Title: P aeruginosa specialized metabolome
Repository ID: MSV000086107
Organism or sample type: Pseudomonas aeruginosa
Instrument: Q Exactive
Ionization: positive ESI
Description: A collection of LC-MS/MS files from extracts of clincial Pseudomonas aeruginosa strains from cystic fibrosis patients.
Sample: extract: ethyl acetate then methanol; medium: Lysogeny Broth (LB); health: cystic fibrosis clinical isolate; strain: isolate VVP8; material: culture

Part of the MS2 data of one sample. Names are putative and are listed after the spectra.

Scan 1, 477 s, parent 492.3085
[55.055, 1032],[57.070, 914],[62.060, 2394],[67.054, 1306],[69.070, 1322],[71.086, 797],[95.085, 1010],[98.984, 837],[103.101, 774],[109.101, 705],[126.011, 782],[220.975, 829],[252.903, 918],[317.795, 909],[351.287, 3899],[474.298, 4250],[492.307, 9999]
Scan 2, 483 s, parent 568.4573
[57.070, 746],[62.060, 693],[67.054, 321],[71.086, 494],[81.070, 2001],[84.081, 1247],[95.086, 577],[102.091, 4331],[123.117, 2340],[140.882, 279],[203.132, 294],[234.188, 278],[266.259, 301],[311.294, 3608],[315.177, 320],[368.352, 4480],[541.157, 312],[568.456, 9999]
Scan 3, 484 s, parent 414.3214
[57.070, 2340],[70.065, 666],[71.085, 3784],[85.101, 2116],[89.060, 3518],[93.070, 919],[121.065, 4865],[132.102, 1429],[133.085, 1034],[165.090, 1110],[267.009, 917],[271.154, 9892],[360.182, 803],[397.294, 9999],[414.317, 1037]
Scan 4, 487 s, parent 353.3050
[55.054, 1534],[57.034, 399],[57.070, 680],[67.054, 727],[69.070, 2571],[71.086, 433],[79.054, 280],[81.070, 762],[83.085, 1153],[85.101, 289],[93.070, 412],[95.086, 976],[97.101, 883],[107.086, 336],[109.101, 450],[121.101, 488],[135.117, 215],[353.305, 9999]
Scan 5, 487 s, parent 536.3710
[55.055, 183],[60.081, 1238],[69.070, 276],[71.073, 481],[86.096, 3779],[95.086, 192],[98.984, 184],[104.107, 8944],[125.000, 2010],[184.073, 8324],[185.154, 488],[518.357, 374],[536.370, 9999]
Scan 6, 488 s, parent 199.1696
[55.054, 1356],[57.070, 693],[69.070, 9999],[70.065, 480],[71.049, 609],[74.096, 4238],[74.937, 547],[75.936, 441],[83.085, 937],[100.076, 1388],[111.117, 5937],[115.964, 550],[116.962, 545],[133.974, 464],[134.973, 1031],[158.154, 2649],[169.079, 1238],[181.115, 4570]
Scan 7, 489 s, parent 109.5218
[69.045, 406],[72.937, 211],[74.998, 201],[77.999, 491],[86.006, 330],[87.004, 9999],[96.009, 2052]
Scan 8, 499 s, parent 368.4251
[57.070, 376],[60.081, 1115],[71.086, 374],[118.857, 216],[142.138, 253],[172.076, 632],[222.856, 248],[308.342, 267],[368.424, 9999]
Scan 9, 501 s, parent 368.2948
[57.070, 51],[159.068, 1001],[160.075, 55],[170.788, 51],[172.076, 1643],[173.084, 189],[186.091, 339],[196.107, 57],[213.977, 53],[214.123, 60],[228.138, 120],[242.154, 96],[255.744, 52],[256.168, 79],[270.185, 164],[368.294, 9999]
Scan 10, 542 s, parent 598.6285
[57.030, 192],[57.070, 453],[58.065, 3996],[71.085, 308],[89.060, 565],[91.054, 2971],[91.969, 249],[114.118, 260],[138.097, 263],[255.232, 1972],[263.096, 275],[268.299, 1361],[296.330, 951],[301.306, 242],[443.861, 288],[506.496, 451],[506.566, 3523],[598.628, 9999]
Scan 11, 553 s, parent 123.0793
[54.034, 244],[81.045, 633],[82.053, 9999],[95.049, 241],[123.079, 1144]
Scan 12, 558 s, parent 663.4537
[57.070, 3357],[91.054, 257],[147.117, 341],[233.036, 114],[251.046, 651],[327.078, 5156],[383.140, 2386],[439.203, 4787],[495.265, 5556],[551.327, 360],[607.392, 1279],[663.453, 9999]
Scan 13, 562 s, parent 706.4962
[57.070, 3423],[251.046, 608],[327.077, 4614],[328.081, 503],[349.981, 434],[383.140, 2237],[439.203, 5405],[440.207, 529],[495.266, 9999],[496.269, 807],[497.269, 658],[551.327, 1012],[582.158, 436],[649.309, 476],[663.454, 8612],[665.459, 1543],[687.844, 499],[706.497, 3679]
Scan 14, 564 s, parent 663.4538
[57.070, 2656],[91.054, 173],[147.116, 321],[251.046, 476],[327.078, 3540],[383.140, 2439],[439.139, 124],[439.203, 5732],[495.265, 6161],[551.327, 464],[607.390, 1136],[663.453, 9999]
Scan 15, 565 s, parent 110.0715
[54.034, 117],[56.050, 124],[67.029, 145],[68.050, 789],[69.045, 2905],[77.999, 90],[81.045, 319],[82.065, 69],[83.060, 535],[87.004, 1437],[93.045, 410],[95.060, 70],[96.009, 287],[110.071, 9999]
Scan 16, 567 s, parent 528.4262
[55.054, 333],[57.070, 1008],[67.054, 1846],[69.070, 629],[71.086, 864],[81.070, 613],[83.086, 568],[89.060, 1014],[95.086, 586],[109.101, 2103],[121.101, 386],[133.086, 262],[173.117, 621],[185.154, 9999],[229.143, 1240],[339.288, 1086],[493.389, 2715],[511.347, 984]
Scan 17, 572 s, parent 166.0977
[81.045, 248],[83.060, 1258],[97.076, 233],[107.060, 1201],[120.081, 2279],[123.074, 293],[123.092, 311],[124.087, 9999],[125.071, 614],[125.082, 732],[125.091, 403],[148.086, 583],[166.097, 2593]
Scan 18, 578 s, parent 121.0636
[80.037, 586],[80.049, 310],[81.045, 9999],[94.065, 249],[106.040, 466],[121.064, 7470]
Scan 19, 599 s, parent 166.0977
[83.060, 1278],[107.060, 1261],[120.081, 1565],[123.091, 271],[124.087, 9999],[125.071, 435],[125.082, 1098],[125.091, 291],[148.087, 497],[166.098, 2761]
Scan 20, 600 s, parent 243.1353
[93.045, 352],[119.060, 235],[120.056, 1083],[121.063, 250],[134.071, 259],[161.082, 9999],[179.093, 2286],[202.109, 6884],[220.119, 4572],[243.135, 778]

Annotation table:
1 (492.3085): Fragments are those of a lysophosphatidylethanolamine. Mass fits LPE 19:2, C24H46NO7P, as [M+H]+. Double-bond position and branching are not determined.
Annotated peaks: 492.307 C24H47NO7P+ precursor; 474.298 C24H45NO6P+ (H2O lost); 109.101 C8H13+; 98.984 H4O4P+; 95.085 C7H11+; 71.086 C5H11+; 69.070 C5H9+; 67.054 C5H7+; 62.060 C2H8NO+; 57.070 C4H9+; 55.055 C4H7+
2 (568.4573): Ion formula C33H62NO6+; adduct and structure open. Class: Fatty Acyls.
Annotated peaks: 568.456 C33H62NO6+ precursor; 368.352 C23H46NO2+; 311.294 C20H39O2+; 123.117 C9H15+; 102.091 C5H12NO+; 95.086 C7H11+; 84.081 C5H10N+; 81.070 C6H9+; 71.086 C5H11+; 67.054 C5H7+; 62.060 C2H8NO+; 57.070 C4H9+
3 (414.3214): Ion formula C23H44NO5+; adduct and structure open.
Annotated peaks: 414.317 C23H44NO5+ precursor; 397.294 C23H41O5+ (NH3 lost); 271.154 C14H23O5+; 165.090 C10H13O2+; 121.065 C8H9O+; 93.070 C7H9+; 85.101 C6H13+; 71.085 C5H11+; 57.070 C4H9+
4 (353.3050): Ion formula C22H41O3+; adduct and structure open. Class: Glycerolipids.
Annotated peaks: 353.305 C22H41O3+ precursor; 135.117 C10H15+; 121.101 C9H13+; 109.101 C8H13+; 107.086 C8H11+; 97.101 C7H13+; 95.086 C7H11+; 93.070 C7H9+; 85.101 C6H13+; 83.085 C6H11+; 81.070 C6H9+; 79.054 C6H7+; 71.086 C5H11+; 69.070 C5H9+; 67.054 C5H7+; 57.070 C4H9+; 57.034 C3H5O+; 55.054 C4H7+
5 (536.3710): Level 3: LPC 19:1 | C27H54NO7P | [M+H]+.
Annotated peaks: 536.370 C27H55NO7P+ precursor; 185.154 C11H21O2+; 184.073 C5H15NO4P+; 125.000 C2H6O4P+; 104.107 C5H14NO+; 86.096 C5H12N+; 60.081 C3H10N+
6 (199.1696): Ion C12H23O2+, likely [M+H]+ of C12H22O2; structure open.
Annotated peaks: 111.117 C8H15+ (C4H8O2 lost); 83.085 C6H11+; 71.049 C4H7O+; 69.070 C5H9+; 57.070 C4H9+; 55.054 C4H7+
7 (109.5218): No annotation.
8 (368.4251): Ion formula C25H54N+; adduct and structure open. Class: Organonitrogen compounds.
Annotated peaks: 368.424 C25H54N+ precursor; 71.086 C5H11+; 60.081 C3H10N+; 57.070 C4H9+
Structure candidates for C25H54N [M]+, most likely first: 0.20 docosyl(trimethyl)azanium, CCCCCCCCCCCCCCCCCCCCCC[N+](C)(C)C; 0.09 methyltrioctylammonium, CCCCCCCC[N+](C)(CCCCCCCC)CCCCCCCC; 0.71 other
9 (368.2948): Ion C25H38NO+, likely [M+H]+ of C25H37NO; structure open. Class: Quinolines and derivatives.
Annotated peaks: 368.294 C25H38NO+ precursor; 270.185 C18H24NO+ (C7H14 lost); 242.154 C16H20NO+; 228.138 C15H18NO+; 186.091 C12H12NO+; 173.084 C11H11NO+•; 172.076 C11H10NO+; 159.068 C10H9NO+•
Structure candidates for C25H37NO [M+H]+, most likely first: 0.13 CCCCCC=CCCCCCCCCCc1cc(=O)c2ccccc2[nH]1 (in silico); 0.87 other
10 (598.6285): Ion C42H80N+, likely [M]+ of C42H80N; structure open. Class: Benzene and substituted derivatives.
Annotated peaks: 598.628 C42H80N+ precursor; 506.566 C35H72N+ (C7H8 lost); 296.330 C20H42N+; 268.299 C18H38N+; 91.054 C7H7+; 71.085 C5H11+; 58.065 C3H8N+; 57.070 C4H9+
Structure candidates for C42H80N [M]+, most likely first: 0.19 CCCCCCCCCCCCCCCCCC[N+](C)(CCCCCCCCCCCCCCCC)Cc1ccccc1 (in silico); 0.07 benzyl-di(heptadecyl)-methylazanium, CCCCCCCCCCCCCCCCC[N+](C)(CCCCCCCCCCCCCCCCC)Cc1ccccc1; 0.74 other
11 (123.0793): No annotation.
12 (663.4537): Not annotated.
13 (706.4962): No annotation.
14 (663.4538): No annotation.
15 (110.0715): Ion formula C5H8N3+; adduct and structure open.
Annotated peaks: 110.071 C5H8N3+ precursor; 93.045 C5H5N2+ (NH3 lost); 83.060 C4H7N2+ (HCN lost); 81.045 C4H5N2+ (CH3N lost); 69.045 C3H5N2+ (C2H3N lost); 68.050 C4H6N+ (CH2N2 lost); 67.029 C3H3N2+ (C2H5N lost); 56.050 C3H6N+ (C2H2N2 lost); 54.034 C3H4N+ (C2H4N2 lost)
16 (528.4262): Ion formula C30H58NO6+; adduct and structure open.
Annotated peaks: 493.389 C30H53O5+ (H2O + NH3 lost); 339.288 C21H39O3+; 229.143 C12H21O4+; 185.154 C11H21O2+; 173.117 C9H17O3+; 109.101 C8H13+; 95.086 C7H11+; 83.086 C6H11+; 81.070 C6H9+; 71.086 C5H11+; 69.070 C5H9+; 67.054 C5H7+; 57.070 C4H9+
17 (166.0977): Ion formula C8H12N3O+; adduct and structure open.
Annotated peaks: 166.097 C8H12N3O+ precursor; 148.086 C8H10N3+ (H2O lost); 125.071 C6H9N2O+ (C2H3N lost); 124.087 C6H10N3+ (C2H2O lost); 107.060 C6H7N2+ (C2H5NO lost); 83.060 C4H7N2+ (C4H5NO lost)
18 (121.0636): Not annotated.
19 (166.0977): Ion C8H12N3O+, likely [M+H]+ of C8H11N3O; structure open.
Annotated peaks: 166.098 C8H12N3O+ precursor; 148.087 C8H10N3+ (H2O lost); 125.071 C6H9N2O+ (C2H3N lost); 124.087 C6H10N3+ (C2H2O lost); 107.060 C6H7N2+ (C2H5NO lost); 83.060 C4H7N2+ (C4H5NO lost)
Structure candidates for C8H11N3O [M+H]+, most likely first: 0.07 N-(2,5-dimethylpyrimidin-4-yl)acetamide, CC(=O)Nc1nc(C)ncc1C (in silico); 0.04 CC(=O)Nc1cnc(C)nc1C (in silico); 0.89 other
20 (243.1353): Ion formula C12H15N6+; adduct and structure open. Another ion of the same compound would help confirm this.
Annotated peaks: 243.135 C12H15N6+ precursor; 202.109 C10H12N5+ (C2H3N lost); 161.082 C8H9N4+ (C4H6N2 lost); 120.056 C6H6N3+
